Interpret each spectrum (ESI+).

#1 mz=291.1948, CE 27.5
79.055 91 C6H7+
93.070 125 C7H9+
95.086 171 C7H11+
105.070 100 C8H9+
107.049 126 C7H7O+
111.081 390 C7H11O+
123.080 355 C8H11O+
151.075 999 C9H11O2+
189.127 246 C13H17O+
191.143 161 C13H19O+
197.117 171 C11H17O3+
207.138 637 C13H19O2+
233.153 479 C15H21O2+
291.195 719 C18H27O3+ precursor
-> Composition C18H27O3+; not identified further.

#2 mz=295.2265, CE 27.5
55.055 541 C4H7+
67.055 819 C5H7+
71.086 422 C5H11+
79.055 517 C6H7+
81.070 835 C6H9+
83.086 392 C6H11+
91.055 402 C7H7+
93.070 621 C7H9+
95.086 564 C7H11+
105.070 358 C8H9+
107.086 450 C8H11+
111.081 364 C7H11O+
277.216 999 C18H29O2+
295.226 513 C18H31O3+ precursor
-> Composition C18H31O3+; not identified further.

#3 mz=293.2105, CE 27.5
55.055 237 C4H7+
67.055 171 C5H7+
79.055 443 C6H7+
81.070 187 C6H9+
83.086 155 C6H11+
91.055 309 C7H7+
93.070 170 C7H9+
97.102 206 C7H13+
105.070 270 C8H9+
107.086 999 C8H11+
125.096 159 C8H13O+
147.044 557 C9H7O2+
189.112 185
275.200 779 C18H27O2+
-> Composition C18H29O3+; not identified further.

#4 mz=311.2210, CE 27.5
57.071 279 C4H9+
67.055 166 C5H7+
81.070 290 C6H9+
105.070 150 C8H9+
107.086 133 C8H11+
109.101 249 C8H13+
111.044 181 C6H7O2+
133.101 265 C10H13+
151.112 179 C10H15O+
153.054 189 C8H9O3+
209.117 999 C12H17O3+
237.112 880
255.122 284
293.211 143 C18H29O3+
-> Composition C18H31O4+; not identified further.

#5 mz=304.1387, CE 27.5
60.045 86 C2H6NO+
69.034 114 C4H5O+
69.071 332 C5H9+
71.086 202 C5H11+
85.029 580 C4H5O2+
97.029 374 C5H5O2+
109.029 102 C6H5O2+
114.091 205 C6H12NO+
127.039 158 C6H7O3+
142.086 999 C7H12NO2+
145.049 78 C6H9O4+
184.097 710 C9H14NO3+
208.097 160 C11H14NO3+
250.107 93 C13H16NO4+
-> Composition C13H22NO7+; not identified further.

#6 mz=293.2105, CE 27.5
55.055 83 C4H7+
67.055 86 C5H7+
69.034 106 C4H5O+
83.050 98 C5H7O+
85.029 95 C4H5O2+
91.055 137 C7H7+
95.050 104 C6H7O+
107.086 132 C8H11+
111.044 88 C6H7O2+
119.049 227 C8H7O+
147.044 999 C9H7O2+
237.112 86
275.200 188 C18H27O2+
293.210 93 C18H29O3+ precursor
-> Composition C18H29O3+; not identified further.

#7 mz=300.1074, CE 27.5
56.966 27
59.050 29
70.066 25
85.029 20
94.066 21
114.091 22
121.086 62 C5H13O3+
138.055 999 C7H8NO2+
138.090 31
-> Composition C13H18NO7+; not identified further.

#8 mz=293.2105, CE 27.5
67.055 209 C5H7+
69.071 200 C5H9+
79.055 136 C6H7+
81.070 255 C6H9+
91.055 148 C7H7+
93.070 209 C7H9+
95.086 147 C7H11+
105.070 203 C8H9+
107.086 152 C8H11+
133.101 139 C10H13+
147.044 140 C9H7O2+
257.190 130 C18H25O+
275.200 999 C18H27O2+
293.210 368 C18H29O3+ precursor
-> Ion C18H29O3+, likely [M+H]+ of C18H28O3; structure open. Class: Fatty Acyls.

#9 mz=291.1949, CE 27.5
93.070 113 C7H9+
95.086 143 C7H11+
105.070 99 C8H9+
109.065 99 C7H9O+
111.081 284 C7H11O+
119.085 123 C9H11+
123.080 368 C8H11O+
145.101 165 C11H13+
151.075 999 C9H11O2+
189.127 288 C13H17O+
197.117 156 C11H17O3+
207.138 646 C13H19O2+
233.153 214 C15H21O2+
291.195 598 C18H27O3+ precursor
-> Composition C18H27O3+; not identified further.

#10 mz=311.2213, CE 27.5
67.055 576 C5H7+
79.055 427 C6H7+
81.070 999 C6H9+
91.055 429 C7H7+
93.070 444 C7H9+
95.086 347 C7H11+
105.070 516 C8H9+
107.086 467 C8H11+
109.101 466 C8H13+
119.086 343 C9H11+
133.101 723 C10H13+
209.117 966 C12H17O3+
237.112 815
275.200 888 C18H27O2+
-> Composition C18H31O4+; not identified further.

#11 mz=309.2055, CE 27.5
57.034 311 C3H5O+
67.055 266 C5H7+
79.055 114 C6H7+
81.070 100 C6H9+
85.065 300 C5H9O+
91.055 103 C7H7+
93.070 97 C7H9+
95.050 387 C6H7O+
109.065 342 C7H9O+
113.060 999 C6H9O2+
135.080 276 C9H11O+
217.159 111 C15H21O+
273.185 138 C18H25O2+
291.195 446 C18H27O3+
-> Composition C18H29O4+; not identified further.

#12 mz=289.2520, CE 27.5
69.071 500 C5H9+
81.070 712 C6H9+
95.086 583 C7H11+
105.070 385 C8H9+
107.086 945 C8H11+
109.101 544 C8H13+
119.086 692 C9H11+
121.101 437 C9H13+
133.101 346 C10H13+
147.117 672 C11H15+
161.132 887 C12H17+
179.143 999 C12H19O+
271.242 808 C20H31+
289.252 671 C20H33O+ precursor
-> Composition C20H33O+; not identified further.

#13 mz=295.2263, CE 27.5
55.055 232 C4H7+
67.055 533 C5H7+
71.086 409 C5H11+
79.055 420 C6H7+
81.070 543 C6H9+
91.055 273 C7H7+
93.070 652 C7H9+
95.086 400 C7H11+
99.081 344 C6H11O+
107.086 309 C8H11+
121.101 311 C9H13+
135.117 391 C10H15+
179.143 999 C12H19O+
277.216 567 C18H29O2+
-> Ion C18H31O3+, likely [M+H]+ of C18H30O3; structure open.

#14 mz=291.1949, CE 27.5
55.055 502 C4H7+
67.055 500 C5H7+
79.055 750 C6H7+
81.070 938 C6H9+
91.055 977 C7H7+
93.070 796 C7H9+
105.070 890 C8H9+
117.070 523 C9H9+
119.086 530 C9H11+
131.085 918 C10H11+
143.085 621 C11H11+
145.101 999 C11H13+
273.184 724 C18H25O2+
291.195 863 C18H27O3+ precursor
-> Composition C18H27O3+; not identified further.

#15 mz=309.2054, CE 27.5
67.055 733 C5H7+
79.055 502 C6H7+
81.070 626 C6H9+
85.029 469 C4H5O2+
91.055 435 C7H7+
93.070 428 C7H9+
95.049 999 C6H7O+
105.070 327 C8H9+
109.065 684 C7H9O+
135.080 430 C9H11O+
147.044 702 C9H7O2+
163.039 776 C9H7O3+
273.185 308 C18H25O2+
291.195 481 C18H27O3+
-> Composition C18H29O4+; not identified further.

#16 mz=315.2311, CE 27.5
81.070 190 C6H9+
93.070 309 C7H9+
95.086 365 C7H11+
105.070 227 C8H9+
107.086 346 C8H11+
109.101 267 C8H13+
119.086 302 C9H11+
121.101 328 C9H13+
133.101 201 C10H13+
135.117 243 C10H15+
145.101 189 C11H13+
159.117 181 C12H15+
255.210 241 C19H27+
315.231 999 C21H31O2+ precursor
-> Composition C21H31O2+; not identified further.

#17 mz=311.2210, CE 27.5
67.055 568 C5H7+
69.071 424 C5H9+
79.055 532 C6H7+
81.070 882 C6H9+
91.055 396 C7H7+
93.070 622 C7H9+
95.086 585 C7H11+
105.070 510 C8H9+
107.086 388 C8H11+
119.085 396 C9H11+
209.117 999 C12H17O3+
237.112 794
275.200 992 C18H27O2+
293.212 370 C18H29O3+
-> Composition C18H31O4+; not identified further.

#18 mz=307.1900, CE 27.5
69.034 187 C4H5O+
81.034 274 C5H5O+
85.029 199 C4H5O2+
119.086 229 C9H11+
130.065 219
133.101 189 C10H13+
145.028 534 C9H5O2+
163.039 470 C9H7O3+
173.132 224 C13H17+
175.148 255 C13H19+
176.071 182
177.055 999 C10H9O3+
187.148 193 C14H19+
289.180 219 C18H25O3+
-> Composition C18H27O4+; not identified further.

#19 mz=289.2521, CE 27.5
69.071 415 C5H9+
81.070 713 C6H9+
95.086 757 C7H11+
105.070 410 C8H9+
107.086 944 C8H11+
109.101 606 C8H13+
119.086 794 C9H11+
121.101 557 C9H13+
133.101 403 C10H13+
159.117 698 C12H15+
161.132 708 C12H17+
191.179 537 C14H23+
271.241 999 C20H31+
289.252 896 C20H33O+ precursor
-> Composition C20H33O+; not identified further.

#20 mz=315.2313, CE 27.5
81.070 210 C6H9+
93.070 295 C7H9+
95.086 348 C7H11+
105.070 216 C8H9+
107.086 341 C8H11+
109.101 239 C8H13+
119.086 289 C9H11+
121.101 320 C9H13+
133.101 194 C10H13+
135.117 205 C10H15+
145.101 178 C11H13+
159.117 181 C12H15+
255.211 220 C19H27+
315.231 999 C21H31O2+ precursor
-> Composition C21H31O2+; not identified further.

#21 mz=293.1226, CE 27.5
55.055 83 C4H7+
57.034 121 C3H5O+
69.034 90 C4H5O+
71.050 336 C4H7O+
75.045 99 C3H7O2+
83.050 266 C5H7O+
85.029 999 C4H5O2+
111.044 246 C6H7O2+
129.055 252 C6H9O3+
147.044 213 C9H7O2+
147.065 98 C6H11O4+
153.055 148 C8H9O3+
171.065 82 C8H11O4+
239.091 103 C12H15O5+
-> Composition C12H21O8+; not identified further.

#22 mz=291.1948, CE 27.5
55.055 60 C4H7+
67.055 36 C5H7+
79.055 55 C6H7+
81.070 55 C6H9+
83.086 28 C6H11+
91.055 54 C7H7+
93.070 55 C7H9+
95.050 28 C6H7O+
97.101 36 C7H13+
105.070 53 C8H9+
107.086 32 C8H11+
119.086 42 C9H11+
147.080 29 C10H11O+
291.195 999 C18H27O3+ precursor
-> Composition C18H27O3+; not identified further.

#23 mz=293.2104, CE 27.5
57.034 257 C3H5O+
79.055 423 C6H7+
81.070 330 C6H9+
91.055 433 C7H7+
93.070 543 C7H9+
95.086 263 C7H11+
105.070 400 C8H9+
107.086 405 C8H11+
119.086 358 C9H11+
133.101 254 C10H13+
219.174 391 C15H23O+
221.154 298 C14H21O2+
257.190 235 C18H25O+
275.200 999 C18H27O2+
-> Composition C18H29O3+; not identified further.

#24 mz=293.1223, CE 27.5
55.055 106 C4H7+
57.034 121 C3H5O+
69.034 152 C4H5O+
71.050 343 C4H7O+
83.050 289 C5H7O+
85.029 999 C4H5O2+
91.055 98 C7H7+
95.049 94 C6H7O+
111.044 338 C6H7O2+
119.049 208 C8H7O+
129.055 297 C6H9O3+
147.044 911 C9H7O2+
153.054 151 C8H9O3+
239.091 101 C12H15O5+
-> Composition C12H21O8+; not identified further.

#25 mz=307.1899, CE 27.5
69.034 337 C4H5O+
81.034 423 C5H5O+
119.086 357 C9H11+
121.101 268 C9H13+
130.065 290
133.101 261 C10H13+
145.028 670 C9H5O2+
148.112 336
163.039 824 C9H7O3+
173.132 404 C13H17+
175.148 377 C13H19+
176.070 317
177.054 999 C10H9O3+
289.180 316 C18H25O3+
-> Composition C18H27O4+; not identified further.

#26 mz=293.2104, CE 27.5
55.055 275 C4H7+
67.055 390 C5H7+
69.071 315 C5H9+
79.055 450 C6H7+
81.070 504 C6H9+
85.029 612 C4H5O2+
91.055 337 C7H7+
93.070 308 C7H9+
95.086 384 C7H11+
97.065 262 C6H9O+
105.070 357 C8H9+
107.086 696 C8H11+
147.044 527 C9H7O2+
275.200 999 C18H27O2+
-> Composition C18H29O3+; not identified further.

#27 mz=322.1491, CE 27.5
79.055 145 C6H7+
81.070 222 C6H9+
95.013 108 C5H3O2+
97.065 137 C6H9O+
109.065 143 C7H9O+
147.080 93 C10H11O+
149.060 81 C9H9O2+
163.075 104 C10H11O2+
165.091 196 C10H13O2+
193.086 164 C11H13O3+
209.080 90 C11H13O4+
211.096 121 C11H15O4+
255.086 999 C12H15O6+
273.096 159 C12H17O7+
-> Ion C13H24NO8+, likely [M+NH4]+ of C13H20O8; structure open.

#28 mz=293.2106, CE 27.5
55.055 151 C4H7+
67.055 299 C5H7+
79.055 332 C6H7+
81.070 999 C6H9+
91.055 225 C7H7+
93.070 183 C7H9+
95.086 176 C7H11+
105.070 205 C8H9+
109.065 389 C7H9O+
119.086 181 C9H11+
133.101 160 C10H13+
147.044 280 C9H7O2+
275.200 576 C18H27O2+
293.211 290 C18H29O3+ precursor
-> Composition C18H29O3+; not identified further. Class: Fatty Acyls.

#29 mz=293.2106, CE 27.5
53.039 273 C4H5+
67.055 578 C5H7+
69.071 418 C5H9+
79.055 428 C6H7+
81.034 561 C5H5O+
81.070 847 C6H9+
91.055 608 C7H7+
93.070 399 C7H9+
95.086 468 C7H11+
105.070 999 C8H9+
107.049 316 C7H7O+
119.086 470 C9H11+
133.101 599 C10H13+
275.200 932 C18H27O2+
-> Composition C18H29O3+; not identified further. Class: Fatty Acyls.

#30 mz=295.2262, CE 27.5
55.055 568 C4H7+
67.055 997 C5H7+
69.071 392 C5H9+
71.086 534 C5H11+
79.055 486 C6H7+
81.070 782 C6H9+
91.055 331 C7H7+
93.070 666 C7H9+
95.086 472 C7H11+
97.102 386 C7H13+
99.081 456 C6H11O+
107.086 456 C8H11+
151.111 380 C10H15O+
277.216 999 C18H29O2+
-> Composition C18H31O3+; not identified further.

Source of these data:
Organism listed for the study: Ziziphus jujuba
Acquired on: Q Exactive
Title: Reference metabolome of Ziziphus jujuba, several tissues, redundant spectra removed
